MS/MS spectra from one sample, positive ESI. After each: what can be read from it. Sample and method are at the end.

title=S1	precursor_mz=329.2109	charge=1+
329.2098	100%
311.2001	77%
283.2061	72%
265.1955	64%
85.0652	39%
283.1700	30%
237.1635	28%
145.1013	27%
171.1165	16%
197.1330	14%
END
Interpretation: Composition C21H29O3+; not identified further. Confidence 0.99. RT = 3.7 min.
Peak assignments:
85.0652 C5H9O+
145.1013 C11H13+ (loss of C10H16O3)
171.1165 C13H15+ (loss of C8H14O3)
197.1330 C15H17+ (loss of C6H12O3)
237.1635 C18H21+ (loss of C3H8O3)
265.1955 C20H25+ (loss of CH2O2 + H2O)
283.1700 C19H23O2+ (loss of C2H6O)
283.2061 C20H27O+ (loss of CH2O2)
311.2001 C21H27O2+ (loss of H2O)
329.2098 C21H29O3+ (precursor)

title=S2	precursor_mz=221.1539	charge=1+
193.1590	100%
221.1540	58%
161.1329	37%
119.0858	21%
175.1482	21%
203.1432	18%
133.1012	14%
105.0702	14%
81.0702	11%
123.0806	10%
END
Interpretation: Composition C14H21O2+; not identified further. Confidence 1.00. RT = 3.7 min.
Peak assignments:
81.0702 C6H9+ (loss of C8H12O2)
105.0702 C8H9+ (loss of C6H12O2)
119.0858 C9H11+ (loss of C5H10O2)
123.0806 C8H11O+ (loss of C6H10O)
133.1012 C10H13+ (loss of C4H8O2)
161.1329 C12H17+ (loss of C2H4O2)
175.1482 C13H19+ (loss of CH2O2)
193.1590 C13H21O+ (loss of CO)
203.1432 C14H19O+ (loss of H2O)
221.1540 C14H21O2+ (precursor)

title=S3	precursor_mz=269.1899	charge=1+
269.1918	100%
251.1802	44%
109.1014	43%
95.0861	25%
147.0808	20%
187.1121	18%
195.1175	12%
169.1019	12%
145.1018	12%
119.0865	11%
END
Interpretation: Composition C19H25O+; not identified further. Confidence 0.99. RT = 3.8 min.
Peak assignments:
95.0861 C7H11+ (loss of C12H14O)
109.1014 C8H13+ (loss of C11H12O)
119.0865 C9H11+ (loss of C10H14O)
145.1018 C11H13+ (loss of C8H12O)
147.0808 C10H11O+ (loss of C9H14)
169.1019 C13H13+ (loss of C6H12O)
187.1121 C13H15O+ (loss of C6H10)
195.1175 C15H15+ (loss of C4H10O)
251.1802 C19H23+ (loss of H2O)
269.1918 C19H25O+ (precursor)

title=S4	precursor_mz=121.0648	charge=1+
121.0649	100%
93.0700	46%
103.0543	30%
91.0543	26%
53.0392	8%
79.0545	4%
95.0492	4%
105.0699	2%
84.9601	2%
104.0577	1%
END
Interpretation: Composition C8H9O+; not identified further. Likely class: Benzene and substituted derivatives. Confidence 1.00. RT = 3.7 min.
Peak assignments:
53.0392 C4H5+ (loss of C4H4O)
79.0545 C6H7+ (loss of C2H2O)
91.0543 C7H7+ (loss of CH2O)
93.0700 C7H9+ (loss of CO)
95.0492 C6H7O+ (loss of C2H2)
103.0543 C8H7+ (loss of H2O)
121.0649 C8H9O+ (precursor)

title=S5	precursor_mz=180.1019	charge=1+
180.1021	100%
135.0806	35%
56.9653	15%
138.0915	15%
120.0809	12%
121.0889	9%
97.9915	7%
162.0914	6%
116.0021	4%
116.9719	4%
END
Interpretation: Composition C10H14NO2+; not identified further. Confidence 0.99. RT = 3.8 min.
Peak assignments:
120.0809 C8H10N+ (loss of C2H4O2)
121.0889 C8H11N+•
135.0806 C9H11O+ (loss of CH3NO)
138.0915 C8H12NO+ (loss of C2H2O)
162.0914 C10H12NO+ (loss of H2O)
180.1021 C10H14NO2+ (precursor)

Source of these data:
Organism or sample type: Rattus norvegicus
Instrument: Q Exactive
Preparation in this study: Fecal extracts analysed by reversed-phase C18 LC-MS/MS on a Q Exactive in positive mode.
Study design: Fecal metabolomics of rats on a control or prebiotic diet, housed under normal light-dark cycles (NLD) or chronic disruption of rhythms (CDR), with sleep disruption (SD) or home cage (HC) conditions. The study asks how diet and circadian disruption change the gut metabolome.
Sample metadata: setting: chronic disruption of rhythms; material: feces; treatment: control diet
Title: ONR Primary - Rat - fecal
Repository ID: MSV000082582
